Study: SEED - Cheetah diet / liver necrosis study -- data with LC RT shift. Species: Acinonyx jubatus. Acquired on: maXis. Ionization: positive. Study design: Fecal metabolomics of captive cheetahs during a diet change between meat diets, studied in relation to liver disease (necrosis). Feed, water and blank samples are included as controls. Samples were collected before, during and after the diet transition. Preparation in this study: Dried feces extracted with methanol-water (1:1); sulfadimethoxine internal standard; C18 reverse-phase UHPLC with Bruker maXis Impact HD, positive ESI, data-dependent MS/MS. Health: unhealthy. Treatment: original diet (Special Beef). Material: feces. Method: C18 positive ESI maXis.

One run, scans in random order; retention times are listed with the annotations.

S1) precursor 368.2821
>20%	85.029 [C4H5O2+], 368.282 [C21H38NO4+ precursor], 144.102 [C7H14NO2+], 95.087 [C7H11+]
5-20%	147.119, 133.103, 189.166, 109.101 [C8H13+], 81.071 [C6H9+], 123.120, 207.176 [C14H23O+ loss of C7H15NO3], 121.102 [C9H13+], 157.051 [C7H9O4+], 137.098 [C9H13O+]
<5%	130.066 [C9H8N+], 79.055 [C6H7+], 145.105, 129.080, 119.088, 93.069, 99.045, 135.117, 84.080
What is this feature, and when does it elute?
Composition C21H38NO4+; not identified further. Likely class: Fatty Acyls. Confidence 1.00. RT 5.6 min.

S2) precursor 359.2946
>20%	135.117 [C10H15+], 121.101 [C9H13+], 149.133 [C11H17+], 109.101 [C8H13+], 95.086 [C7H11+], 107.086 [C8H11+], 163.149 [C12H19+ loss of C12H20O2], 133.102 [C10H13+], 81.070 [C6H9+], 359.296 [C24H39O2+ precursor], 93.072, 123.116, 159.117 [C12H15+], 195.138 [C12H19O2+ loss of C12H20]
5-20%	147.119, 151.110, 189.163 [C14H21+ loss of C10H18O2], 167.108 [C10H15O2+ loss of C14H24], 181.122 [C11H17O2+ loss of C13H22], 203.178, 149.096 [C10H13O+], 177.165 [C13H21+ loss of C11H18O2], 150.137, 161.134 [C12H17+ loss of C12H22O2], 177.127 [C12H17O+ loss of C12H22O], 235.168 [C15H23O2+ loss of C9H16], 209.153 [C13H21O2+ loss of C11H18], 263.203 [C17H27O2+ loss of C7H12]
Which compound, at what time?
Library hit: Lithocholic acid; C24H40O3; [M+H-H2O]+; OC1CCC2(C)C(CCC3C2CCC2(C)C(C(C)CCC(=O)O)CCC32)C1. Regioisomers cannot be ruled out by MS2. RT 7.0 min.

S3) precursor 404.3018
>20%	404.302 [C21H42NO6+ precursor], 197.191 [C13H25O+], 85.029 [C4H5O2+], 402.284, 369.243, 109.102 [C8H13+], 95.086 [C7H11+], 144.103 [C7H14NO2+], 133.102 [C10H13+], 351.230, 81.070 [C6H9+], 341.245, 191.105, 207.175 [C14H23O+ loss of C7H19NO5]
5-20%	163.147 [C12H19+], 121.101 [C9H13+], 387.253, 173.096 [C12H13O+], 353.245, 145.102 [C11H13+], 225.187 [C14H25O2+ loss of C7H17NO4], 119.084 [C9H11+], 179.178 [C13H23+], 189.165 [C14H21+], 253.193, 197.135, 163.112 [C11H15O+], 185.135
Identity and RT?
[M+H]+ of CAR 14:0;O2, C21H41NO6 (rule-based lipid annotation). The places of the oxygens and of any double bond are not determined. RT 4.6 min.

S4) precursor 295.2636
>20%	95.086 [C7H11+], 133.102 [C10H13+ loss of C9H22O2], 119.086 [C9H11+ loss of C10H24O2], 109.102 [C8H13+ loss of C11H22O2], 147.116 [C11H15+ loss of C8H20O2], 121.103, 81.071 [C6H9+], 105.070 [C8H9+ loss of C11H26O2], 149.134 [C11H17+ loss of C8H18O2], 91.055 [C7H7+], 83.086 [C6H11+], 245.226 [C18H29+ loss of CH6O2]
5-20%	97.066 [C6H9O+ loss of C13H26O], 93.070 [C7H9+], 161.132 [C12H17+ loss of C7H18O2], 79.054 [C6H7+], 107.085 [C8H11+ loss of C11H24O2], 175.148, 135.118 [C10H15+ loss of C9H20O2], 148.119, 137.133 [C10H17+ loss of C9H18O2], 69.070 [C5H9+], 83.050 [C5H7O+], 97.101 [C7H13+ loss of C12H22O2], 163.150, 123.118 [C9H15+ loss of C10H20O2], 111.082 [C7H11O+ loss of C12H24O], 263.237 [C18H31O+ loss of CH4O]
Which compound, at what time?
Composition C19H35O2+; not identified further. Confidence 1.00. RT 7.8 min.

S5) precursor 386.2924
>20%	85.029 [C4H5O2+], 386.292 [C21H40NO5+ precursor], 353.251, 144.102 [C7H14NO2+], 189.165 [C14H21+ loss of C7H19NO5]
5-20%	159.119, 107.087 [C8H11+], 211.150 [C16H19+ loss of C5H21NO5], 185.133 [C14H17+], 95.087 [C7H11+], 157.051 [C7H9O4+], 145.102 [C11H13+], 183.117 [C14H15+], 209.133 [C16H17+ loss of C5H23NO5], 157.103, 171.120, 253.196 [C19H25+ loss of C2H15NO5], 93.072, 199.150 [C15H19+ loss of C6H21NO5], 371.262, 227.145, 133.102 [C10H13+], 225.166, 163.149 [C12H19+], 147.118 [C11H15+], 119.087 [C9H11+], 109.102 [C8H13+], 105.070 [C8H9+]
What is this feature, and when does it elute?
acylcarnitine; CAR 14:1;O; C21H39NO5; [M+H]+. The places of the oxygens and of any double bond are not determined. RT 4.8 min.

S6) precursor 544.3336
>20%	217.119 [C9H17N2O4+], 199.180 [C11H23N2O+], 227.176 [C12H23N2O2+], 318.169 [C13H24N3O6+]
5-20%	218.121, 86.097 [C5H12N+], 199.108 [C9H15N2O3+], 177.055 [C10H9O3+], 136.075, 215.140 [C10H19N2O3+], 225.123 [C11H17N2O3+], 171.114 [C8H15N2O2+], 203.103 [C8H15N2O4+], 187.106, 70.066 [C4H8N+], 169.132, 231.097 [C9H15N2O5+], 328.226 [C16H30N3O4+], 201.122, 216.096, 173.127, 245.082, 337.201 [C19H29O5+], 172.116, 173.091
Which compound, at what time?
C25H46N5O8+; most likely C25H45N5O8 as [M+H]+. No structure assigned. Confidence 0.95. RT 2.9 min.

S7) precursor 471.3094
>20%	471.310 [C27H44NaO5+ precursor]
5-20%	349.275 [C22H37O3+ loss of C5H7NaO2], 85.029 [C4H5O2+], 109.104, 161.136, 429.267
<5%	293.214 [C18H29O3+ loss of C9H15NaO2], 429.225, 111.082 [C7H11O+], 268.265, 95.086 [C7H11+], 147.119, 159.116 [C12H15+]
Which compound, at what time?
Composition C27H44NaO5+; not identified further. This ion alone may not settle the call. Confidence 0.91. RT 5.8 min.

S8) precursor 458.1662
>20%	177.055 [C10H9O3+], 137.060 [C8H9O2+]
5-20%	179.069 [C10H11O3+], 145.029 [C9H5O2+], 178.056, 86.097
<5%	175.120, 138.059, 309.099 [C15H17O7+ loss of C5H11NO4], 129.102, 201.120, 215.138, 155.083, 70.067, 229.152, 84.046, 96.046, 189.085, 157.134, 127.050, 169.132, 171.113, 159.112, 110.073, 242.150, 212.106, 117.033, 159.092
Annotation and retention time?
Composition C20H28NO11+; not identified further. Confidence 0.92. RT 2.7 min.
